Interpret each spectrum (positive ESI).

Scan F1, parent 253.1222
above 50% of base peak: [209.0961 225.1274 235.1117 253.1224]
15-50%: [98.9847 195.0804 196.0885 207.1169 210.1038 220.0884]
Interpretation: Composition C17H17O2+; not identified further. Estimated probability 1.00. CE 27.5.
Annotated peaks: 195.0804: C14H11O+; 196.0885: C14H12O+•; 207.1169: C16H15+; 209.0961: C15H13O+; 210.1038: C15H14O+•; 220.0884: C16H12O+•; 225.1274: C16H17O+; 235.1117: C17H15O+; 253.1224: C17H17O2+ (precursor)

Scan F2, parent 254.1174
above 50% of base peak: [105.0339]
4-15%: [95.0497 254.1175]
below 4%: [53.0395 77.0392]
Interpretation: Composition C16H16NO2+; not identified further. Estimated probability 0.99. CE 27.5.
Annotated peaks: 95.0497: C6H7O+; 105.0339: C7H5O+; 254.1175: C16H16NO2+ (precursor)

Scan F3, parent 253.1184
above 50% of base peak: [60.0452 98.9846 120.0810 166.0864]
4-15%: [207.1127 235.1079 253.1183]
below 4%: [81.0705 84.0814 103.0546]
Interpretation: Ser-phe, NC(CO)C(=O)NC(Cc1ccccc1)C(=O)O or a close isomer (C12H16N2O4, [M+H]+). Class: Carboxylic acids and derivatives. Estimated probability 0.90. CE 27.5.
Annotated peaks: 60.0452: C2H6NO+; 120.0810: C8H10N+; 166.0864: C9H12NO2+; 207.1127: C11H15N2O2+; 235.1079: C12H15N2O3+; 253.1183: C12H17N2O4+ (precursor)
Structure candidates for C12H16N2O4 [M+H]+, most likely first: Ser-phe, NC(CO)C(=O)NC(Cc1ccccc1)C(=O)O: 90%; not listed: 10%

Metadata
Species named by the depositors: Citrus trifoliata
MS platform: Q Exactive
Data set: Reference metabolome of Citrus trifoliata, several tissues, redundant spectra removed
